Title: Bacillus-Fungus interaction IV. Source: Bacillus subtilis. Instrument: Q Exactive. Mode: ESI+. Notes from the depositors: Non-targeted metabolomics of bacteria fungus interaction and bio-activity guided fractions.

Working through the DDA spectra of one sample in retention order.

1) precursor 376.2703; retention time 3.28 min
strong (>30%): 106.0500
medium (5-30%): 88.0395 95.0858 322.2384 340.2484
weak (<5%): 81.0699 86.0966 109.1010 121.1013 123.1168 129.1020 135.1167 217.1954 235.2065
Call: Ion C19H38NO6+, likely [M+H]+ of C19H37NO6; structure open. Likely class: Fatty Acyls. Estimated probability 0.98.
Possible structures for C19H37NO6 [M+H]+ (probability): 0.09 O=C(CCCCCCCC(O)CCCCCCCO)NC(CO)C(=O)O (in silico) | 0.08 O=C(CCCCCCCCC(O)CCCCCCO)NC(CO)C(=O)O (in silico) | 0.83 not listed
Peak assignments: m/z 81.0699 C6H9+ | m/z 88.0395 C3H6NO2+ | m/z 95.0858 C7H11+ | m/z 106.0500 C3H8NO3+ | m/z 322.2384 C19H32NO3+ loss of 3 H2O | m/z 340.2484 C19H34NO4+ loss of 2 H2O

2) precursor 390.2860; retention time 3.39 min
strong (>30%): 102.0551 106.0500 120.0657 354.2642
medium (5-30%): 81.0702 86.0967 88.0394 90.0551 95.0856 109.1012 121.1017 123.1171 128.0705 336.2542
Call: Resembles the [M+H]+ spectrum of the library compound (CCCCCCCCCCCCCCCC(=O)NC(CCO)C(=O)O, m/z 358.2952); the precursor differs by +O2. Formula C20H39NO6, [M+H]+. The scaffold is a hypothesis.
Peak assignments: m/z 81.0702 C6H9+ | m/z 88.0394 C3H6NO2+ | m/z 95.0856 C7H11+ | m/z 102.0551 C4H8NO2+ | m/z 106.0500 C3H8NO3+ | m/z 109.1012 C8H13+ | m/z 120.0657 C4H10NO3+ | m/z 123.1171 C9H15+ | m/z 354.2642 C20H36NO4+ loss of 2 H2O

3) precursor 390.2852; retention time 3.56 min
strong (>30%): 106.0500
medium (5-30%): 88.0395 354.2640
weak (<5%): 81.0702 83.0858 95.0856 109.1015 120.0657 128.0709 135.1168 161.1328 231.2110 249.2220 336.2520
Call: Ion C20H40NO6+, likely [M+H]+ of C20H39NO6; structure open. Estimated probability 0.98.
Peak assignments: m/z 88.0395 C3H6NO2+ | m/z 95.0856 C7H11+ | m/z 106.0500 C3H8NO3+ | m/z 336.2520 C20H34NO3+ loss of 3 H2O | m/z 354.2640 C20H36NO4+ loss of 2 H2O

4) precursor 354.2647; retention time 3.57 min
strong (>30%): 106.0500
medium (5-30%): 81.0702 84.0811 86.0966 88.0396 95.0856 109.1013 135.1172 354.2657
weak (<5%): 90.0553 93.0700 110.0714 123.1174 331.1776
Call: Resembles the [M+H]+ spectrum of FA 18:2 amide of serine (m/z 368.2795); the precursor differs by -CH2. Ion C20H36NO4+, neutral C20H35NO4. The formula is firmer than the structure. May be an in-source fragment of 3.
Peak assignments: m/z 81.0702 C6H9+ | m/z 88.0396 C3H6NO2+ | m/z 93.0700 C7H9+ | m/z 95.0856 C7H11+ | m/z 106.0500 C3H8NO3+ | m/z 109.1013 C8H13+ | m/z 123.1174 C9H15+ | m/z 135.1172 C10H15+ | m/z 354.2657 precursor

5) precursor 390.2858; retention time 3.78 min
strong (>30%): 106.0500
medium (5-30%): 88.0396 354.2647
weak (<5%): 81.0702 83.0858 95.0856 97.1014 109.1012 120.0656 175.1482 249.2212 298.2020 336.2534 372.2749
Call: Ion C20H40NO6+, likely [M+H]+ of C20H39NO6; structure open. Estimated probability 0.99.
Peak assignments: m/z 81.0702 C6H9+ | m/z 88.0396 C3H6NO2+ | m/z 95.0856 C7H11+ | m/z 106.0500 C3H8NO3+ | m/z 109.1012 C8H13+ | m/z 354.2647 C20H36NO4+ loss of 2 H2O

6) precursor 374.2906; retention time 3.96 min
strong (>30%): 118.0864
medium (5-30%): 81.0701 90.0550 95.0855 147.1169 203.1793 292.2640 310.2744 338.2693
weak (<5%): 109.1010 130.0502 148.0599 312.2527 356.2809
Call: Ion C20H40NO5+, likely [M+H]+ of C20H39NO5; structure open. Likely class: Carboxylic acids and derivatives. Estimated probability 0.91.
Peak assignments: m/z 81.0701 C6H9+ | m/z 90.0550 C3H8NO2+ | m/z 95.0855 C7H11+ | m/z 109.1010 C8H13+ | m/z 118.0864 C5H12NO2+ | m/z 147.1169 C11H15+ | m/z 148.0599 C5H10NO4+ | m/z 203.1793 C15H23+ | m/z 292.2640 C19H34NO+ loss of CH6O4 | m/z 310.2744 C19H36NO2+ loss of CH2O2 + H2O | m/z 312.2527 C18H34NO3+ loss of C2H6O2 | m/z 338.2693 C20H36NO3+ loss of 2 H2O | m/z 356.2809 C20H38NO4+ loss of H2O

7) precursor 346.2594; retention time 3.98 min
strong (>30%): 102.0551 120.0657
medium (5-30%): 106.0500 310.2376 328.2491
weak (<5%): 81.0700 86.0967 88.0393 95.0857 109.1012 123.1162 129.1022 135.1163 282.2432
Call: Ion C18H36NO5+, likely [M+H]+ of C18H35NO5; structure open. Estimated probability 0.99.
Peak assignments: m/z 102.0551 C4H8NO2+ | m/z 106.0500 C3H8NO3+ | m/z 120.0657 C4H10NO3+ | m/z 310.2376 C18H32NO3+ loss of 2 H2O | m/z 328.2491 C18H34NO4+ loss of H2O

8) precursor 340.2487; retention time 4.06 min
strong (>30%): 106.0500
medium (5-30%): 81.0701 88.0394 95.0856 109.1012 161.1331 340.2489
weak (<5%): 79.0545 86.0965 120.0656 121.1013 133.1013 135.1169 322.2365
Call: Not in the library, but it fragments like FA 18:2 amide of serine offset by -28.0313 = -C2H4. So [M+H]+ of C19H33NO4. Suggests C2H4 fewer (chain two carbons shorter). The link is tentative.
Peak assignments: m/z 79.0545 C6H7+ | m/z 81.0701 C6H9+ | m/z 88.0394 C3H6NO2+ | m/z 95.0856 C7H11+ | m/z 106.0500 C3H8NO3+ | m/z 109.1012 C8H13+ | m/z 121.1013 C9H13+ | m/z 133.1013 C10H13+ | m/z 135.1169 C10H15+ | m/z 161.1331 C12H17+ | m/z 322.2365 C19H32NO3+ loss of H2O | m/z 340.2489 precursor

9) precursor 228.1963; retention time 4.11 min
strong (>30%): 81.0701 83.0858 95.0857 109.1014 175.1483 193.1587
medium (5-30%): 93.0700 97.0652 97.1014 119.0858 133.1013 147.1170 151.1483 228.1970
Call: Ion formula C13H26NO2+; adduct and structure open. Likely class: Fatty Acyls. Estimated probability 1.00.
Peak assignments: m/z 81.0701 C6H9+ | m/z 83.0858 C6H11+ | m/z 93.0700 C7H9+ | m/z 95.0857 C7H11+ | m/z 97.0652 C6H9O+ | m/z 97.1014 C7H13+ | m/z 109.1014 C8H13+ | m/z 119.0858 C9H11+ | m/z 133.1013 C10H13+ loss of C3H13NO2 | m/z 147.1170 C11H15+ loss of C2H11NO2 | m/z 151.1483 C11H19+ loss of C2H7NO2 | m/z 175.1483 C13H19+ loss of 2 H2O + NH3 | m/z 193.1587 C13H21O+ loss of H2O + NH3 | m/z 228.1970 precursor

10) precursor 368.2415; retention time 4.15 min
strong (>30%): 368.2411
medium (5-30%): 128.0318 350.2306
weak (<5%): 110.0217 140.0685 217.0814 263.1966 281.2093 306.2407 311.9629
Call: Ion C18H35NNaO5+, likely [M+Na]+ of C18H35NO5; structure open. Estimated probability 0.99.
Peak assignments: m/z 110.0217 C3H5NNaO2+ | m/z 128.0318 C3H7NNaO3+ | m/z 140.0685 C5H11NNaO2+ | m/z 281.2093 C15H30NaO3+ loss of C3H5NO2 | m/z 306.2407 C17H33NNaO2+ loss of CH2O3 | m/z 350.2306 C18H33NNaO4+ loss of H2O | m/z 368.2411 precursor

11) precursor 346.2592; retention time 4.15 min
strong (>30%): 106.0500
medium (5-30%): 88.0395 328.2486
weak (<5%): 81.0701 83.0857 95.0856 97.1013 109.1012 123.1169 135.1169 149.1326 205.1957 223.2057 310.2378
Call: Ion C18H36NO5+, likely [M+H]+ of C18H35NO5; structure open. Likely class: Carboxylic acids and derivatives. Estimated probability 1.00.
Peak assignments: m/z 88.0395 C3H6NO2+ | m/z 106.0500 C3H8NO3+ | m/z 328.2486 C18H34NO4+ loss of H2O

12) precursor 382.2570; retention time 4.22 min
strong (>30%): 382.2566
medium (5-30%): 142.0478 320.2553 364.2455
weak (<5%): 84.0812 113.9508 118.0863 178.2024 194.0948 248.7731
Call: Ion C19H37NNaO5+, likely [M+Na]+ of C19H37NO5; structure open. Likely class: Carboxylic acids and derivatives. Estimated probability 0.98.
Possible structures for C19H37NO5 [M+Na]+ (probability): 0.15 CCCCCCCCCCCCC(O)CC(=O)NC(C(=O)O)C(C)O (in silico) | 0.85 not listed
Peak assignments: m/z 84.0812 C5H10N+ | m/z 118.0863 C5H12NO2+ | m/z 142.0478 C4H9NNaO3+ | m/z 320.2553 C18H35NNaO2+ loss of CH2O3 | m/z 364.2455 C19H35NNaO4+ loss of H2O | m/z 382.2566 precursor
